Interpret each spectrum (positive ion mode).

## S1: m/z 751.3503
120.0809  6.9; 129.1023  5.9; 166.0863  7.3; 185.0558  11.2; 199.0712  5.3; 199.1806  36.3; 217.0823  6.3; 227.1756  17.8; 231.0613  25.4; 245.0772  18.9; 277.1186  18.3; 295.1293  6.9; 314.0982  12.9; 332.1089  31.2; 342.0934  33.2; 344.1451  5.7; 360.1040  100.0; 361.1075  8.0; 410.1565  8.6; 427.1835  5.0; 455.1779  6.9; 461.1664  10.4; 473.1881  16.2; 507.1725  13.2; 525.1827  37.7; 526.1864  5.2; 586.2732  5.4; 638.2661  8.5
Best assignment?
Ion C34H51N6O13+, likely [M+H]+ of C34H50N6O13; structure open. Class: Carboxylic acids and derivatives. RT = 3.0 min.
Peak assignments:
- 166.0863 C9H12NO2+
- 185.0558 C7H9N2O4+
- 199.0712 C8H11N2O4+
- 199.1806 C11H23N2O+
- 217.0823 C8H13N2O5+
- 227.1756 C12H23N2O2+
- 231.0613 C8H11N2O6+
- 245.0772 C9H13N2O6+
- 277.1186 C14H17N2O4+
- 314.0982 C12H16N3O7+
- 332.1089 C12H18N3O8+
- 342.0934 C13H16N3O8+
- 360.1040 C13H18N3O9+
- 410.1565 C18H24N3O8+
- 427.1835 C18H27N4O8+
- 473.1881 C19H29N4O10+
- 507.1725 C22H27N4O10+
- 525.1827 C22H29N4O11+
- 586.2732 C25H40N5O11+ (C9H11NO2 lost)
- 638.2661 C28H40N5O12+ (C6H11NO lost)

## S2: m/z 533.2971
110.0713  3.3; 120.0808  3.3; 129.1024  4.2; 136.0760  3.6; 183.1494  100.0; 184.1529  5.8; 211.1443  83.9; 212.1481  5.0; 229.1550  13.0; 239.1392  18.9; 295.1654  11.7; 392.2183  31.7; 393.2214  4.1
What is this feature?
Ion C27H41N4O7+, likely [M+H]+ of C27H40N4O7; structure open. RT = 3.6 min.
Peak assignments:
- 183.1494 C10H19N2O+
- 211.1443 C11H19N2O2+
- 229.1550 C11H21N2O3+
- 239.1392 C12H19N2O3+
- 295.1654 C15H23N2O4+
- 392.2183 C20H30N3O5+ (C7H11NO2 lost)

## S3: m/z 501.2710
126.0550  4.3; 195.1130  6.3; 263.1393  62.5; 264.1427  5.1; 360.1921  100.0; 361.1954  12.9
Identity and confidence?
Ion C26H37N4O6+, likely [M+H]+ of C26H36N4O6; structure open. Class: Polypeptides. RT = 3.9 min.
Peak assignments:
- 126.0550 C6H8NO2+
- 195.1130 C10H15N2O2+
- 263.1393 C14H19N2O3+
- 360.1921 C19H26N3O4+ (C7H11NO2 lost)

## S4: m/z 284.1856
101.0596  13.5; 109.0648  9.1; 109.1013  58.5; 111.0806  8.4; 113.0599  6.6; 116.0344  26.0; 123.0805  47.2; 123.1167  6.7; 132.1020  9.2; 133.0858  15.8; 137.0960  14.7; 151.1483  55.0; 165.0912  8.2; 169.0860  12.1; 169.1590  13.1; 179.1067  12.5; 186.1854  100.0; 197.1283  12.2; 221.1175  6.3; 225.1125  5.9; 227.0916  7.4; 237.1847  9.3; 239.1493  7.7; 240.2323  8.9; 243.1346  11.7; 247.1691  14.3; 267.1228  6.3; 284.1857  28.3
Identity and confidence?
The ion is C15H26NO4+. RT = 5.6 min.
Peak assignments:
- 101.0596 C5H9O2+ (C10H17NO2 lost)
- 109.0648 C7H9O+ (C8H17NO3 lost)
- 109.1013 C8H13+ (C7H13NO4 lost)
- 111.0806 C7H11O+ (C8H15NO3 lost)
- 113.0599 C6H9O2+ (C9H17NO2 lost)
- 116.0344 C4H6NO3+ (C11H20O lost)
- 123.0805 C8H11O+ (C7H15NO3 lost)
- 123.1167 C9H15+ (C6H11NO4 lost)
- 132.1020 C6H14NO2+ (C9H12O2 lost)
- 137.0960 C9H13O+ (C6H13NO3 lost)
- 151.1483 C11H19+ (C4H7NO4 lost)
- 165.0912 C10H13O2+ (C5H13NO2 lost)
- 169.0860 C9H13O3+ (C6H13NO lost)
- 169.1590 C11H21O+ (C4H5NO3 lost)
- 179.1067 C11H15O2+ (C4H11NO2 lost)
- 186.1854 C11H24NO+ (C4H2O3 lost)
- 221.1175 C13H17O3+ (C2H9NO lost)
- 225.1125 C12H17O4+ (C3H9N lost)
- 284.1857 precursor

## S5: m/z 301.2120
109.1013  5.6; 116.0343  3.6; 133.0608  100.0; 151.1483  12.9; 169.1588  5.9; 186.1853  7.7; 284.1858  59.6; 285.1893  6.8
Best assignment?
Ion C15H29N2O4+, likely [M+H]+ of C15H28N2O4; structure open. Class: Carboxylic acids and derivatives. RT = 5.6 min.
Peak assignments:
- 109.1013 C8H13+ (C7H16N2O4 lost)
- 133.0608 C4H9N2O3+ (C11H20O lost)
- 151.1483 C11H19+ (C4H10N2O4 lost)
- 169.1588 C11H21O+ (C4H8N2O3 lost)
- 186.1853 C11H24NO+ (C4H5NO3 lost)
- 284.1858 C15H26NO4+ (NH3 lost)

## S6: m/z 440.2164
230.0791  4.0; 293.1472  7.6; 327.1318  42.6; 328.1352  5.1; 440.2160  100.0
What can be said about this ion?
Ion C22H31N3NaO5+, likely [M+Na]+ of C22H31N3O5; structure open. RT = 4.2 min.
Peak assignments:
- 230.0791 C11H13NNaO3+
- 293.1472 C13H22N2NaO4+ (C9H9NO lost)
- 327.1318 C16H20N2NaO4+ (C6H11NO lost)
- 440.2160 precursor

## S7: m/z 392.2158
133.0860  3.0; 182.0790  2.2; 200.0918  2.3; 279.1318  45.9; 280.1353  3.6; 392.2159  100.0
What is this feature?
Ion C18H31N3NaO5+, likely [M+Na]+ of C18H31N3O5; structure open. RT = 3.3 min.
Peak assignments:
- 182.0790 C7H13NNaO3+
- 200.0918 C9H14NO4+ (C9H17N2NaO lost)
- 279.1318 C12H20N2NaO4+ (C6H11NO lost)
- 392.2159 precursor

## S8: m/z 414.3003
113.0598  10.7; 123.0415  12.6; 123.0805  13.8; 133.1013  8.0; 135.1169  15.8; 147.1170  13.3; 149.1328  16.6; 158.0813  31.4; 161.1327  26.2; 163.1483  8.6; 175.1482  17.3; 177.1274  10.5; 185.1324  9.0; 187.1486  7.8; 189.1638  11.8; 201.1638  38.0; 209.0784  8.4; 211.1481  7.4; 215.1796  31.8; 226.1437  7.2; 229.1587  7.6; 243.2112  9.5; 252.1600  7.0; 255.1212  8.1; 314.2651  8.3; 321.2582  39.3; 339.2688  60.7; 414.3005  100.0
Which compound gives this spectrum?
[M+H-2H2O]+ of C26H43NO5: Glycoursodeoxycholic acid, CC(CCC(=O)NCC(=O)O)C1CCC2C3C(O)CC4CC(O)CCC4(C)C3CCC12C, or an isomer much like it. Class: Steroids and steroid derivatives. RT = 5.9 min.
Structure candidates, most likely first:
- Glycoursodeoxycholic acid, CC(CCC(=O)NCC(=O)O)C1CCC2C3C(O)CC4CC(O)CCC4(C)C3CCC12C as [M+H-2H2O]+ (0.44)
- Glycohyodeoxycholic acid, CC(CCC(=O)NCC(=O)O)C1CCC2C3CC(O)C4CC(O)CCC4(C)C3CCC12C as [M+H-2H2O]+ (0.15)
- CC(CCC(=O)NCC(=O)O)C1CCC2C3CC=C4CC(O)CCC4(C)C3CCC12C as [M+H-H2O]+ (0.07)
- glycodeoxycholic acid, CC(CCC(=O)NCC(=O)O)C1CCC2C3CCC4CC(O)CCC4(C)C3CC(O)C12C as [M+H-2H2O]+ (0.05)
- not listed (0.29)
Peak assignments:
- 113.0598 C6H9O2+
- 123.0805 C8H11O+
- 133.1013 C10H13+
- 135.1169 C10H15+
- 147.1170 C11H15+
- 149.1328 C11H17+
- 158.0813 C7H12NO3+
- 161.1327 C12H17+
- 163.1483 C12H19+
- 175.1482 C13H19+
- 177.1274 C12H17O+
- 185.1324 C14H17+
- 187.1486 C14H19+
- 189.1638 C14H21+
- 201.1638 C15H21+
- 211.1481 C16H19+
- 215.1796 C16H23+ (C10H17NO3 lost)
- 226.1437 C12H20NO3+ (C14H20 lost)
- 229.1587 C16H21O+ (C10H19NO2 lost)
- 243.2112 C18H27+ (C8H13NO3 lost)
- 252.1600 C14H22NO3+ (C12H18 lost)
- 321.2582 C24H33+ (C2H7NO3 lost)
- 339.2688 C24H35O+ (C2H5NO2 lost)
- 414.3005 precursor

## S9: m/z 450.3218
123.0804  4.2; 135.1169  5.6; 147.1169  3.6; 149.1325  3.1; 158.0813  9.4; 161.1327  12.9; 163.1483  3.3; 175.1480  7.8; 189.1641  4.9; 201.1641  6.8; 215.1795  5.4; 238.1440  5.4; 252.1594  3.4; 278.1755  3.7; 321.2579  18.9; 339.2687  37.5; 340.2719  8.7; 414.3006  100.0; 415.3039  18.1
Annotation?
[M+H]+ of C26H43NO5: Glycoursodeoxycholic acid, CC(CCC(=O)NCC(=O)O)C1CCC2C3C(O)CC4CC(O)CCC4(C)C3CCC12C, or an isomer much like it. Class: Steroids and steroid derivatives. RT = 5.2 min.
Structure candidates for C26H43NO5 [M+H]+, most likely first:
- glycodeoxycholic acid, CC(CCC(=O)NCC(=O)O)C1CCC2C3CCC4CC(O)CCC4(C)C3CC(O)C12C (0.30)
- Glycoursodeoxycholic acid, CC(CCC(=O)NCC(=O)O)C1CCC2C3C(O)CC4CC(O)CCC4(C)C3CCC12C (0.11)
- not listed (0.59)
Peak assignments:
- 123.0804 C8H11O+
- 135.1169 C10H15+
- 158.0813 C7H12NO3+
- 161.1327 C12H17+
- 175.1480 C13H19+
- 189.1641 C14H21+
- 201.1641 C15H21+
- 215.1795 C16H23+
- 238.1440 C13H20NO3+
- 321.2579 C24H33+ (C2H11NO5 lost)
- 339.2687 C24H35O+ (C2H9NO4 lost)
- 414.3006 C26H40NO3+ (2 H2O lost)

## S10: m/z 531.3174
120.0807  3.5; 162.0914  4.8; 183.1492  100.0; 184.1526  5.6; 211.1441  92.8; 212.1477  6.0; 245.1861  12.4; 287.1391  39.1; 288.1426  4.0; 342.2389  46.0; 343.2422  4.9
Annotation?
Ion C28H43N4O6+, likely [M+H]+ of C28H42N4O6; structure open. RT = 4.8 min.
Peak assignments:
- 162.0914 C10H12NO+
- 183.1492 C10H19N2O+
- 211.1441 C11H19N2O2+
- 245.1861 C12H25N2O3+
- 287.1391 C16H19N2O3+
- 342.2389 C17H32N3O4+ (C11H11NO2 lost)

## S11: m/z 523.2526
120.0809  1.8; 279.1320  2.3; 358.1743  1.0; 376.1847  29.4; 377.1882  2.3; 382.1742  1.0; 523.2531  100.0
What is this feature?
Ion C26H36N4NaO6+, likely [M+Na]+ of C26H36N4O6; structure open. Class: Polypeptides. RT = 3.8 min.
Peak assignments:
- 279.1320 C12H20N2NaO4+
- 376.1847 C17H27N3NaO5+ (C9H9NO lost)
- 523.2531 precursor

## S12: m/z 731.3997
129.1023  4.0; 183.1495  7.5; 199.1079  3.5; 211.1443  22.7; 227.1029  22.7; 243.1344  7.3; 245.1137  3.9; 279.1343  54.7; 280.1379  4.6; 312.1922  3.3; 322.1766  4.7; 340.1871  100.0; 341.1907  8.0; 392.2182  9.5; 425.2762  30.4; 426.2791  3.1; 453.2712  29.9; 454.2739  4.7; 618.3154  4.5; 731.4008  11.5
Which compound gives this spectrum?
Ion C36H55N6O10+, likely [M+H]+ of C36H54N6O10; structure open. RT = 3.5 min.
Peak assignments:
- 183.1495 C10H19N2O+
- 211.1443 C11H19N2O2+
- 227.1029 C10H15N2O4+
- 243.1344 C11H19N2O4+
- 279.1343 C14H19N2O4+
- 322.1766 C16H24N3O4+
- 340.1871 C16H26N3O5+
- 392.2182 C20H30N3O5+
- 731.4008 precursor

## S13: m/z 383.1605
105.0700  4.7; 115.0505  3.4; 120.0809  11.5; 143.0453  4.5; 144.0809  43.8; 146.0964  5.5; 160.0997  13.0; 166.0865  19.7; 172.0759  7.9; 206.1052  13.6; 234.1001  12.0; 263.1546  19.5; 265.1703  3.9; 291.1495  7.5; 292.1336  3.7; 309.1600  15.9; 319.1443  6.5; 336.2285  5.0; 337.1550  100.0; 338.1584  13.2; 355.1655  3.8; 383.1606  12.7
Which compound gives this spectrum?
Ion C21H23N2O5+, likely [M+H]+ of C21H22N2O5; structure open. Class: Carboxylic acids and derivatives. RT = 4.6 min.
Peak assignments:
- 105.0700 C8H9+
- 143.0453 C5H7N2O3+
- 144.0809 C10H10N+
- 146.0964 C10H12N+
- 160.0997 C10H12N2+•
- 166.0865 C9H12NO2+
- 172.0759 C11H10NO+
- 206.1052 C11H14N2O2+•
- 234.1001 C12H14N2O3+•
- 263.1546 C18H19N2+ (C3H4O5 lost)
- 291.1495 C19H19N2O+ (C2H4O4 lost)
- 309.1600 C19H21N2O2+ (C2H2O3 lost)
- 319.1443 C20H19N2O2+ (CH2O2 + H2O lost)
- 337.1550 C20H21N2O3+ (CH2O2 lost)
- 383.1606 precursor

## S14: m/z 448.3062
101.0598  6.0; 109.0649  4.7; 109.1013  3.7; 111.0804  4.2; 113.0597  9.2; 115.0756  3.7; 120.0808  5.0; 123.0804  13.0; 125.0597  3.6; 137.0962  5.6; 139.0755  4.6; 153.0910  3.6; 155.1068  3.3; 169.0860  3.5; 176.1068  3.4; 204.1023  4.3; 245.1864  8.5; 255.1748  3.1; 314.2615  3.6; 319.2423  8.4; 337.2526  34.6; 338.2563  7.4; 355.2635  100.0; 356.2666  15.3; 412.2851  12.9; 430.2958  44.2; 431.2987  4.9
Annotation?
Tentative composition C26H42NO5+. RT = 5.4 min.
Peak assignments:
- 101.0598 C5H9O2+
- 109.0649 C7H9O+
- 111.0804 C7H11O+
- 113.0597 C6H9O2+
- 123.0804 C8H11O+
- 137.0962 C9H13O+
- 139.0755 C8H11O2+
- 204.1023 C12H14NO2+
- 319.2423 C24H31+ (C2H11NO5 lost)
- 337.2526 C24H33O+ (C2H9NO4 lost)
- 355.2635 C24H35O2+ (C2H7NO3 lost)
- 412.2851 C26H38NO3+ (2 H2O lost)
- 430.2958 C26H40NO4+ (H2O lost)

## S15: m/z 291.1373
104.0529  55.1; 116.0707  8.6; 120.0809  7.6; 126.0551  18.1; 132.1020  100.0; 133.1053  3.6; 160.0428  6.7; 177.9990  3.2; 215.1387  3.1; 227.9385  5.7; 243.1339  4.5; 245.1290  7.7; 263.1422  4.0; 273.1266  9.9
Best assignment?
Ion C12H23N2O4S+, likely [M+H]+ of C12H22N2O4S; structure open. Class: Carboxylic acids and derivatives. RT = 3.1 min.
Structure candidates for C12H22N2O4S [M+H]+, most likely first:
- CSCCC(NC=O)C(=O)NC(CC(C)C)C(=O)O (0.18)
- CCC(C)C(NC(=O)C(CCSC)NC=O)C(=O)O (in silico) (0.06)
- not listed (0.76)
Peak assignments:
- 104.0529 C4H10NS+ (C8H13NO4 lost)
- 116.0707 C5H10NO2+ (C7H13NO2S lost)
- 126.0551 C6H8NO2+ (C6H15NO2S lost)
- 132.1020 C6H14NO2+ (C6H9NO2S lost)
- 160.0428 C6H10NO2S+ (C6H13NO2 lost)
- 243.1339 C11H19N2O4+ (CH4S lost)
- 273.1266 C12H21N2O3S+ (H2O lost)

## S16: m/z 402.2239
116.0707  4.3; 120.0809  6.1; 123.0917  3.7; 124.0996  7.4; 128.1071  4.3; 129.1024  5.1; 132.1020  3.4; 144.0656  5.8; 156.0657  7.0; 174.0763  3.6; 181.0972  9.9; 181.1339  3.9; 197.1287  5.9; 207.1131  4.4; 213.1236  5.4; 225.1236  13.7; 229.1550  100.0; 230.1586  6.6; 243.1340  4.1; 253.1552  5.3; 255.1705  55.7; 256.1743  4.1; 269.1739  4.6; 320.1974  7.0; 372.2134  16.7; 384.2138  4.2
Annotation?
Ion C18H32N3O7+, likely [M+H]+ of C18H31N3O7; structure open. RT = 3.1 min.
Peak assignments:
- 116.0707 C5H10NO2+
- 128.1071 C7H14NO+
- 144.0656 C6H10NO3+
- 156.0657 C7H10NO3+
- 181.0972 C9H13N2O2+
- 197.1287 C10H17N2O2+
- 207.1131 C11H15N2O2+ (C7H17NO5 lost)
- 213.1236 C10H17N2O3+ (C8H15NO4 lost)
- 225.1236 C11H17N2O3+ (C7H15NO4 lost)
- 229.1550 C11H21N2O3+ (C7H11NO4 lost)
- 243.1340 C11H19N2O4+ (C7H13NO3 lost)
- 253.1552 C13H21N2O3+ (C5H11NO4 lost)
- 255.1705 C13H23N2O3+ (C5H9NO4 lost)
- 320.1974 C17H26N3O3+ (CH6O4 lost)
- 372.2134 C17H30N3O6+ (CH2O lost)
- 384.2138 C18H30N3O6+ (H2O lost)

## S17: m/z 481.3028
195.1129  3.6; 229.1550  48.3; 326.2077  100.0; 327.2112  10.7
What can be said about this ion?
Ion C24H41N4O6+, likely [M+H]+ of C24H40N4O6; structure open. Class: Polypeptides. RT = 4.0 min.
Structure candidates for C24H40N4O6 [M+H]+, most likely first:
- CCC(C)C(NC(=O)C1CCCN1C(=O)C1CCCN1C(=O)C(NC(C)=O)C(C)CC)C(=O)O (in silico) (0.12)
- CCC(C)C(NC(C)=O)C(=O)N1CCCC1C(=O)N1CCCC1C(=O)NC(CC(C)C)C(=O)O (in silico) (0.06)
- not listed (0.82)
Peak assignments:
- 229.1550 C11H21N2O3+
- 326.2077 C16H28N3O4+ (C8H13NO2 lost)

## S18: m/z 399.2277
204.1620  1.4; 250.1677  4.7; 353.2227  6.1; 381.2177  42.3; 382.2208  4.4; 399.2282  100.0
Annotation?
Ion C23H31N2O4+, likely [M+H]+ of C23H30N2O4; structure open. RT = 5.0 min.
Peak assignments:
- 250.1677 C14H22N2O2+•
- 353.2227 C22H29N2O2+ (CH2O2 lost)
- 381.2177 C23H29N2O3+ (H2O lost)
- 399.2282 precursor

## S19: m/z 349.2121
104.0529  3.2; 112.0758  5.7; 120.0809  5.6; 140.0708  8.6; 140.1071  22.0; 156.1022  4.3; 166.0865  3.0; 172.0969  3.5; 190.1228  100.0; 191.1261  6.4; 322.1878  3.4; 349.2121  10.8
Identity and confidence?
Ion C19H29N2O4+, likely [M+H]+ of C19H28N2O4; structure open. RT = 3.2 min.
Peak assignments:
- 112.0758 C6H10NO+
- 140.0708 C7H10NO2+
- 140.1071 C8H14NO+
- 156.1022 C8H14NO2+ (C11H15NO2 lost)
- 190.1228 C12H16NO+ (C7H13NO3 lost)
- 349.2121 precursor

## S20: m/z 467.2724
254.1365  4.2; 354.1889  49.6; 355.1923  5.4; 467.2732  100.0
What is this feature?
Ion C22H40N2NaO7+, likely [M+Na]+ of C22H40N2O7; structure open. Class: Peptidomimetics. This ion alone may not settle the call. RT = 6.7 min.
Peak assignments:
- 254.1365 C11H21NNaO4+
- 354.1889 C16H29NNaO6+ (C6H11NO lost)
- 467.2732 precursor

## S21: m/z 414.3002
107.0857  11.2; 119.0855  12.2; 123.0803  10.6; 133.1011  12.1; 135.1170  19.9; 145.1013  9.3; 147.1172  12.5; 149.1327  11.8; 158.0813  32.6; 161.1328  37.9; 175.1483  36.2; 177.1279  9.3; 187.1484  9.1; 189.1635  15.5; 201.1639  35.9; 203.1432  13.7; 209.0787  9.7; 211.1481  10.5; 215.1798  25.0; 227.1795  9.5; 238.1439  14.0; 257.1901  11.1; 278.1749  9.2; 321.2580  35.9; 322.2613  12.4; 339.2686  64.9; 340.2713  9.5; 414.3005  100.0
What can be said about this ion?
The ion is C26H40NO3+. Class: Steroids and steroid derivatives. RT = 5.2 min.
Peak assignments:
- 107.0857 C8H11+
- 119.0855 C9H11+
- 123.0803 C8H11O+
- 133.1011 C10H13+
- 135.1170 C10H15+
- 145.1013 C11H13+
- 147.1172 C11H15+
- 149.1327 C11H17+
- 158.0813 C7H12NO3+
- 161.1328 C12H17+
- 175.1483 C13H19+
- 177.1279 C12H17O+
- 187.1484 C14H19+
- 189.1635 C14H21+
- 201.1639 C15H21+
- 203.1432 C14H19O+
- 211.1481 C16H19+
- 215.1798 C16H23+ (C10H17NO3 lost)
- 227.1795 C17H23+ (C9H17NO3 lost)
- 238.1439 C13H20NO3+ (C13H20 lost)
- 257.1901 C18H25O+ (C8H15NO2 lost)
- 278.1749 C16H24NO3+ (C10H16 lost)
- 321.2580 C24H33+ (C2H7NO3 lost)
- 339.2686 C24H35O+ (C2H5NO2 lost)
- 414.3005 precursor

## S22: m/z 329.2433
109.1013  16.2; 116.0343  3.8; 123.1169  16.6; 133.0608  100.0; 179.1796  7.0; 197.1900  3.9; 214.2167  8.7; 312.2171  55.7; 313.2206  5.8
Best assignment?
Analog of Asn-C12:0 (CCCCCCCCCCCC(=O)NC(CC(N)=O)C(=O)O); mass difference +14.0157, +CH2. (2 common, 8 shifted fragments) That gives C17H32N2O4 ([M+H]+). The scaffold is a hypothesis. RT = 6.6 min.
Peak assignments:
- 109.1013 C8H13+
- 116.0343 C4H6NO3+
- 123.1169 C9H15+
- 133.0608 C4H9N2O3+ (C13H24O lost)
- 179.1796 C13H23+ (C4H10N2O4 lost)
- 197.1900 C13H25O+ (C4H8N2O3 lost)
- 214.2167 C13H28NO+ (C4H5NO3 lost)
- 312.2171 C17H30NO4+ (NH3 lost)

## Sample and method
Organism: Bacillus sp. BK450
Acquired on: Q Exactive
Method: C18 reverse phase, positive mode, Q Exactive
Medium: R2A
Strain: Bacillus sp. BK450
Material: culture supernatant
Extract: methanol-water (1:1)
Project: Populus trees 153 microbial isolates
Tags: Populus tree, Plant-microbiome
MassIVE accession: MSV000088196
